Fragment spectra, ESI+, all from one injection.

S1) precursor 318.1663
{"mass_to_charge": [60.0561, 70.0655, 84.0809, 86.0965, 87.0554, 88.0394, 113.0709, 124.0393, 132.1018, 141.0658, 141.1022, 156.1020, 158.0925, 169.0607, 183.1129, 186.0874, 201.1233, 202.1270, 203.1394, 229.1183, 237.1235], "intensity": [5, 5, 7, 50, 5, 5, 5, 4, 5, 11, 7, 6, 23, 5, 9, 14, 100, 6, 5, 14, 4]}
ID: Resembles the [M+H]+ spectrum of aspartylleucine (CC(C)CC(NC(=O)C(N)CC(=O)O)C(=O)O, m/z 247.1288); the precursor differs by +C3H5NO. Likely C13H23N3O6, observed as [M+H]+. The formula is firmer than the structure. RT = 38 s.
Assigned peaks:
- m/z 70.0655 C4H8N+
- m/z 84.0809 C5H10N+
- m/z 86.0965 C5H12N+
- m/z 87.0554 C3H7N2O+
- m/z 88.0394 C3H6NO2+
- m/z 124.0393 C6H6NO2+ (loss of C7H18N2O4)
- m/z 132.1018 C6H14NO2+ (loss of C7H10N2O4)
- m/z 141.0658 C6H9N2O2+ (loss of C7H15NO4)
- m/z 141.1022 C7H13N2O+ (loss of C6H11NO5)
- m/z 156.1020 C8H14NO2+ (loss of C5H10N2O4)
- m/z 158.0925 C6H12N3O2+ (loss of C7H12O4)
- m/z 169.0607 C7H9N2O3+ (loss of C6H15NO3)
- m/z 183.1129 C9H15N2O2+ (loss of C4H9NO4)
- m/z 186.0874 C7H12N3O3+ (loss of C6H12O3)
- m/z 201.1233 C9H17N2O3+ (loss of C4H7NO3)
- m/z 203.1394 C9H19N2O3+ (loss of C4H5NO3)
- m/z 229.1183 C10H17N2O4+ (loss of C3H7NO2)
- m/z 237.1235 C12H17N2O3+ (loss of CH7NO3)

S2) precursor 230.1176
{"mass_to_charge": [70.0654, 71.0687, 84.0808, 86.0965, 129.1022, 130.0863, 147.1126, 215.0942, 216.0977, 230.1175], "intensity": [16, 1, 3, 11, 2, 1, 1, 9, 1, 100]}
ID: Likely formula C14H15NO2 ([M+H]+, ion C14H16NO2+). RT = 38 s.
Assigned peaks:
- m/z 70.0654 C4H8N+ (loss of C10H8O2)
- m/z 84.0808 C5H10N+ (loss of C9H6O2)
- m/z 130.0863 C6H12NO2+ (loss of C8H4)
- m/z 215.0942 C13H13NO2+•
- m/z 230.1175 C14H16NO2+ (precursor)

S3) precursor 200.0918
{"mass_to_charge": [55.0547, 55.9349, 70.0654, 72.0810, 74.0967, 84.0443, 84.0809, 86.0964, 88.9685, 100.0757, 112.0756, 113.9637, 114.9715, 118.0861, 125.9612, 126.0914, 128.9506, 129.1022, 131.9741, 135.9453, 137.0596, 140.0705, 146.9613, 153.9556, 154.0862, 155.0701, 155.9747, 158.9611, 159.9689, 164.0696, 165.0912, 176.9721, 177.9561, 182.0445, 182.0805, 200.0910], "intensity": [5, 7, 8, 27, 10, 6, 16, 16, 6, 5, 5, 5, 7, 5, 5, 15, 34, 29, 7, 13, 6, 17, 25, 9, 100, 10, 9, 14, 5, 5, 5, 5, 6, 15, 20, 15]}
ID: Composition C9H14NO4+; not identified further. RT = 39 s.
Assigned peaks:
- m/z 55.0547 C4H7+ (loss of C5H7NO4)
- m/z 70.0654 C4H8N+ (loss of C5H6O4)
- m/z 72.0810 C4H10N+ (loss of C5H4O4)
- m/z 84.0443 C4H6NO+ (loss of C5H8O3)
- m/z 84.0809 C5H10N+ (loss of C4H4O4)
- m/z 86.0964 C5H12N+ (loss of C4H2O4)
- m/z 100.0757 C5H10NO+ (loss of C4H4O3)
- m/z 112.0756 C6H10NO+ (loss of C3H4O3)
- m/z 118.0861 C5H12NO2+ (loss of C4H2O2)
- m/z 126.0914 C7H12NO+ (loss of C2H2O3)
- m/z 137.0596 C8H9O2+ (loss of CH5NO2)
- m/z 140.0705 C7H10NO2+ (loss of C2H4O2)
- m/z 154.0862 C8H12NO2+ (loss of CH2O2)
- m/z 155.0701 C8H11O3+ (loss of CH3NO)
- m/z 164.0696 C9H10NO2+ (loss of 2 H2O)
- m/z 182.0805 C9H12NO3+ (loss of H2O)
- m/z 200.0910 C9H14NO4+ (precursor)

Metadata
Sample origin: Homo sapiens
MS platform: Q Exactive
Method: C18 RP UHPLC positive, Q Exactive
Material: stool
Treatment: stored in buffer
Project: Neurogerm Core buffer-stored samples.
